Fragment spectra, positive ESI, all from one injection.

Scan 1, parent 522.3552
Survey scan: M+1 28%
TOP, > 50 %: 104.107 [C5H14NO+], 184.073 [C5H15NO4P+]. HIGH, 15–50 %: 86.096 [C5H12N+], 105.110, 185.077. MID, 4–15 %: 60.081 [C3H10N+], 87.099, 124.999 [C2H6O4P+]. LOW, ≤ 4 %: 505.350.
Call: Level 3: LPC 18:1 | C26H52NO7P | [M+H]+. The chain is known only by its carbons and double bonds. RT = 520 s Collision energy 35.

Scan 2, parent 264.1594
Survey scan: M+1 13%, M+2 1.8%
TOP, > 50 %: 88.075 [C4H10NO+], 149.096 [C10H13O+]. HIGH, 15–50 %: 121.064 [C8H9O+], 128.107 [C7H14NO+]. MID, 4–15 %: 70.065 [C4H8N+], 109.064 [C7H9O+], 264.159 [C15H22NO3+ (precursor)]. LOW, ≤ 4 %: 177.091.
Call: Ion formula C15H22NO3+; adduct and structure open. RT = 521 s Collision energy 35.

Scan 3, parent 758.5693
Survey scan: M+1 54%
TOP, > 50 %: 184.073 [C5H15NO4P+]. MID, 4–15 %: 86.096 [C5H12N+], 125.000 [C2H6O4P+], 758.567 [C42H81NO8P+ (precursor)].
Call: Level 3: PC 34:2 | C42H80NO8P | [M+H]+. Sum composition; the individual chains are not resolved. RT = 521 s Collision energy 35.

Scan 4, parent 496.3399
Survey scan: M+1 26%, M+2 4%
TOP, > 50 %: 104.107 [C5H14NO+], 184.073 [C5H15NO4P+]. HIGH, 15–50 %: 86.096 [C5H12N+]. MID, 4–15 %: 60.081 [C3H10N+], 125.000 [C2H6O4P+], 496.339 [C24H51NO7P+ (precursor)]. LOW, ≤ 4 %: 313.274.
Call: Lipid: LPC 16:0 (C24H50NO7P, [M+H]+). Branching and the place of the chain on the backbone are not determined. RT = 522 s Collision energy 35.

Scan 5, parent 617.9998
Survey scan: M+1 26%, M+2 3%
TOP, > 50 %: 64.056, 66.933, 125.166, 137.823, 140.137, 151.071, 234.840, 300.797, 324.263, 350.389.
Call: Unknown. RT = 523 s Collision energy 35.

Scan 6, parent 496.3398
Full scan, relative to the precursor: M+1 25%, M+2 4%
TOP, > 50 %: 104.107 [C5H14NO+], 184.073 [C5H15NO4P+]. HIGH, 15–50 %: 86.096 [C5H12N+], 105.110, 185.077. MID, 4–15 %: 60.081 [C3H10N+], 87.099, 125.000 [C2H6O4P+]. LOW, ≤ 4 %: 314.277, 479.333.
Call: [M+H]+ of LPC 16:0, C24H50NO7P (rule-based lipid annotation). RT = 523 s Collision energy 35.

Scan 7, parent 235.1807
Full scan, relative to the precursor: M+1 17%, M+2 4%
TOP, > 50 %: 86.096 [C5H12N+]. MID, 4–15 %: 58.065 [C3H8N+].
Call: Likely formula C14H22N2O ([M+H]+, ion C14H23N2O+). RT = 523 s Collision energy 35.

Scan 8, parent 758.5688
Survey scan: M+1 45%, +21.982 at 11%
TOP, > 50 %: 184.073 [C5H15NO4P+]. MID, 4–15 %: 86.096 [C5H12N+], 125.000 [C2H6O4P+], 185.077.
Call: Lipid: PC 34:2 (C42H80NO8P, [M+H]+). Only the total of carbons and double bonds is known. RT = 523 s Collision energy 35.

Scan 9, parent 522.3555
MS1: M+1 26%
TOP, > 50 %: 104.107 [C5H14NO+], 184.073 [C5H15NO4P+]. HIGH, 15–50 %: 86.096 [C5H12N+], 522.354 [C26H53NO7P+ (precursor)]. MID, 4–15 %: 60.081 [C3H10N+], 125.000 [C2H6O4P+]. LOW, ≤ 4 %: 504.344.
Call: [M+H]+ of LPC 18:1, C26H52NO7P (rule-based lipid annotation). RT = 523 s Collision energy 35.

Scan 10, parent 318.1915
TOP, > 50 %: 97.064 [C6H9O+], 99.044 [C5H7O2+], 113.059 [C6H9O2+]. HIGH, 15–50 %: 55.054 [C4H7+], 57.070 [C4H9+], 59.049 [C3H7O+], 67.054 [C5H7+], 69.070 [C5H9+], 71.085 [C5H11+], 81.070 [C6H9+], 83.085 [C6H11+], 86.096, 95.085 [C7H11+], 101.059 [C5H9O2+], 104.107, 107.085 [C8H11+], 109.064 [C7H9O+], 109.101 [C8H13+], 111.080 [C7H11O+], 115.075 [C6H11O2+], 123.080 [C8H11O+], 184.073 [C9H12O4+•].
Call: Ion formula C15H28NO6+; adduct and structure open. RT = 524 s Collision energy 35.

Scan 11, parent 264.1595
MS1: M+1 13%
TOP, > 50 %: 88.076 [C4H10NO+], 149.096 [C10H13O+]. HIGH, 15–50 %: 121.065 [C8H9O+], 128.107 [C7H14NO+], 264.159 [C15H22NO3+ (precursor)]. MID, 4–15 %: 70.065 [C4H8N+], 109.065 [C7H9O+], 225.043. LOW, ≤ 4 %: 177.091, 223.063, 227.022.
Call: Ion formula C15H22NO3+; adduct and structure open. RT = 524 s Collision energy 35.

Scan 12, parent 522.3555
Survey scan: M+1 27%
TOP, > 50 %: 104.107 [C5H14NO+], 184.073 [C5H15NO4P+]. HIGH, 15–50 %: 86.096 [C5H12N+], 105.110, 185.077. MID, 4–15 %: 60.081 [C3H10N+], 125.000 [C2H6O4P+]. LOW, ≤ 4 %: 87.100.
Call: lysophosphatidylcholine; LPC 18:1; C26H52NO7P; [M+H]+. Double-bond position and branching are not determined. RT = 524 s Collision energy 35.

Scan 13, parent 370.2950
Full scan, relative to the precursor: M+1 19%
TOP, > 50 %: 85.028 [C4H5O2+]. HIGH, 15–50 %: 86.031. MID, 4–15 %: 60.081 [C3H10N+], 73.047, 91.057, 97.064 [C6H9O+], 101.059 [C5H9O2+], 109.064 [C7H9O+], 111.044 [C6H7O2+], 121.101 [C9H13+], 123.080 [C8H11O+], 129.054 [C6H9O3+], 169.085 [C9H13O3+]. LOW, ≤ 4 %: 75.900, 78.932, 237.206.
Call: Ion formula C21H40NO4+; adduct and structure open. Class: Fatty Acyls. RT = 525 s Collision energy 35.

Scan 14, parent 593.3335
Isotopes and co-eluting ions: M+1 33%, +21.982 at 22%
TOP, > 50 %: 180.102 [C10H14NO2+], 304.173. HIGH, 15–50 %: 181.105, 184.073, 303.170 [C17H23N2O3+]. MID, 4–15 %: 81.088, 86.096 [C5H12N+], 89.059, 104.107 [C5H14NO+], 124.075 [C7H10NO+], 125.079, 138.010, 344.169, 355.729, 469.251. LOW, ≤ 4 %: 106.028, 304.883, 345.173, 509.407.
Call: Likely formula C33H44N4O6 ([M+H]+, ion C33H45N4O6+). Class: Tetrapyrroles and derivatives. RT = 525 s Collision energy 35.
Possible structures for C33H44N4O6 [M+H]+ (probability): Urobilinogen, CCC1=C(C)C(Cc2[nH]c(Cc3[nH]c(CC4NC(=O)C(C)=C4CC)c(C)c3CCC(=O)O)c(CCC(=O)O)c2C)NC1=O: 0.49; CCC1=C(C)C(Cc2[nH]c(Cc3[nH]c(CC4NC(=O)C(CC)=C4C)c(C)c3CCC(=O)O)c(CCC(=O)O)c2C)NC1=O: 0.04; not listed: 0.47

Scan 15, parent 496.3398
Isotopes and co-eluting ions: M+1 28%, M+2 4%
TOP, > 50 %: 104.107 [C5H14NO+], 184.073 [C5H15NO4P+]. HIGH, 15–50 %: 86.096 [C5H12N+]. MID, 4–15 %: 60.081 [C3H10N+], 125.000 [C2H6O4P+], 496.339 [C24H51NO7P+ (precursor)]. LOW, ≤ 4 %: 313.274.
Call: [M+H]+ of LPC 16:0, C24H50NO7P (rule-based lipid annotation). The spectrum gives chain length, not branching or attachment site. RT = 526 s Collision energy 35.

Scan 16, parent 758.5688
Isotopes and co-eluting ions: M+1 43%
TOP, > 50 %: 184.073 [C5H15NO4P+]. MID, 4–15 %: 86.096 [C5H12N+], 125.000 [C2H6O4P+], 758.568 [C42H81NO8P+ (precursor)].
Call: Lipid PC 34:2 (C42H80NO8P, [M+H]+); chains and positions are not fixed. RT = 526 s Collision energy 35.

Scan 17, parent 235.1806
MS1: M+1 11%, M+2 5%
TOP, > 50 %: 86.096 [C5H12N+]. LOW, ≤ 4 %: 58.065.
Call: Likely formula C14H22N2O ([M+H]+, ion C14H23N2O+). RT = 527 s Collision energy 35.

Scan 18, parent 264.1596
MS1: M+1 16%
TOP, > 50 %: 88.075 [C4H10NO+], 149.096 [C10H13O+]. HIGH, 15–50 %: 121.064 [C8H9O+], 128.107 [C7H14NO+]. MID, 4–15 %: 70.065 [C4H8N+], 109.064 [C7H9O+], 264.159 [C15H22NO3+ (precursor)]. LOW, ≤ 4 %: 114.091, 177.091.
Call: Ion formula C15H22NO3+; adduct and structure open. RT = 527 s Collision energy 35.

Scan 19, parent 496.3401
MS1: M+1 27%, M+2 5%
TOP, > 50 %: 104.107 [C5H14NO+], 184.073 [C5H15NO4P+]. HIGH, 15–50 %: 86.096 [C5H12N+], 105.110, 185.077. MID, 4–15 %: 60.081 [C3H10N+], 87.100, 125.000 [C2H6O4P+]. LOW, ≤ 4 %: 167.085, 314.277, 479.333.
Call: Fragments are those of a lysophosphatidylcholine. Mass fits LPC 16:0, C24H50NO7P, as [M+H]+. RT = 527 s Collision energy 35.

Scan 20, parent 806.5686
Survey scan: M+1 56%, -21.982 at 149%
TOP, > 50 %: 184.073 [C5H15NO4P+]. MID, 4–15 %: 86.096 [C5H12N+], 125.000 [C2H6O4P+], 806.572 [C46H81NO8P+ (precursor)]. LOW, ≤ 4 %: 167.085.
Call: Lipid PC 38:6 (C46H80NO8P, [M+H]+); chains and positions are not fixed. RT = 528 s Collision energy 35.

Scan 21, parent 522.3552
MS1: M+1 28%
TOP, > 50 %: 104.107 [C5H14NO+], 184.073 [C5H15NO4P+]. HIGH, 15–50 %: 86.096 [C5H12N+], 105.110, 185.077. MID, 4–15 %: 60.081 [C3H10N+], 125.000 [C2H6O4P+], 167.085 [C13H11+]. LOW, ≤ 4 %: 87.099, 505.348.
Call: Lipid: LPC 18:1 (C26H52NO7P, [M+H]+). Double-bond position and branching are not determined. RT = 528 s Collision energy 35.

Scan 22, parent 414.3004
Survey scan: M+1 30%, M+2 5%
TOP, > 50 %: 76.039 [C2H6NO2+], 81.070 [C6H9+], 95.085 [C7H11+], 107.085 [C8H11+], 133.101 [C10H13+], 135.116 [C10H15+], 147.116 [C11H15+], 158.081 [C7H12NO3+], 161.132 [C12H17+], 175.148 [C13H19+], 201.163 [C15H21+], 215.179 [C16H23+], 414.300 [C26H40NO3+ (precursor)]. HIGH, 15–50 %: 93.070 [C7H9+], 105.070 [C8H9+], 109.101 [C8H13+], 119.085 [C9H11+], 121.101 [C9H13+], 145.101 [C11H13+], 149.132 [C11H17+], 159.116 [C12H15+], 339.267 [C24H35O+ loss of C2H5NO2].
Call: Ion formula C26H40NO3+; adduct and structure open. May be an in-source fragment. RT = 529 s Collision energy 35.

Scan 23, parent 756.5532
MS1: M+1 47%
TOP, > 50 %: 184.073 [C5H15NO4P+]. MID, 4–15 %: 86.096 [C5H12N+], 125.000 [C2H6O4P+]. LOW, ≤ 4 %: 756.555 [C42H79NO8P+ (precursor)].
Call: phosphatidylcholine; PC 34:3; C42H78NO8P; [M+H]+. Sum composition; the individual chains are not resolved. RT = 529 s Collision energy 35.

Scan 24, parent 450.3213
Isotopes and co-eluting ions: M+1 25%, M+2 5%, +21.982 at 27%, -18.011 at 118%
TOP, > 50 %: 76.039 [C2H6NO2+], 414.300 [C26H40NO3+ loss of 2 H2O]. HIGH, 15–50 %: 81.070 [C6H9+], 85.064 [C5H9O+], 95.085 [C7H11+], 107.085 [C8H11+], 119.085 [C9H11+], 121.101 [C9H13+], 133.101 [C10H13+], 135.116 [C10H15+], 147.117 [C11H15+], 149.132 [C11H17+], 158.081 [C7H12NO3+], 159.116 [C12H15+], 161.132 [C12H17+], 175.148 [C13H19+], 177.127 [C12H17O+], 189.163 [C14H21+], 201.163 [C15H21+], 215.179 [C16H23+], 321.257 [C24H33+], 339.268 [C24H35O+].
Call: Level 2: Glycoursodeoxycholic acid | C26H43NO5 | [M+H]+ | CC(CCC(=O)NCC(=O)O)C1CCC2C3C(O)CC4CC(O)CCC4(C)C3CCC12C Alternative with the same formula: glycodeoxycholic acid (CC(CCC(=O)NCC(=O)O)C1CCC2C3CCC4CC(O)CCC4(C)C3CC(O)C12C). RT = 529 s Collision energy 35.

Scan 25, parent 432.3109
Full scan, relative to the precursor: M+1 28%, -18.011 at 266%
TOP, > 50 %: 76.039 [C2H6NO2+], 107.085 [C8H11+], 147.117 [C11H15+], 158.081 [C7H12NO3+ from *C(C)CCC(=O)NCC(=O)O], 161.132 [C12H17+], 175.148 [C13H19+], 201.164 [C15H21+], 414.300 [C26H40NO3+ loss of H2O]. HIGH, 15–50 %: 81.070 [C6H9+], 93.070 [C7H9+], 95.085 [C7H11+], 109.101 [C8H13+], 119.085 [C9H11+], 121.101 [C9H13+], 133.101 [C10H13+], 135.117 [C10H15+], 149.132 [C11H17+], 159.117 [C12H15+], 189.164 [C14H21+], 215.179 [C16H23+], 321.258 [C24H33+], 339.268 [C24H35O+ loss of C2H7NO3].
Call: [M+H-H2O]+, C26H43NO5, CC(CCC(=O)NCC(=O)O)C1CCC2C3C(O)CC4CC(O)CCC4(C)C3CCC12C, Glycoursodeoxycholic acid [level 2] No standard was run, so an isomer is possible. RT = 530 s Collision energy 35.

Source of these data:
Source: Homo sapiens
Instrument: Thermo Orbitrap Fusion Lumos Tribrid
This injection: time: day 28 after CAR T infusion; treatment: CD19 CAR T cell therapy; clinical group: leukemia, short-term responder to CD19 CAR T therapy; method: reversed-phase positive; material: bone marrow serum; sample source: Bone marrow serum
Dataset: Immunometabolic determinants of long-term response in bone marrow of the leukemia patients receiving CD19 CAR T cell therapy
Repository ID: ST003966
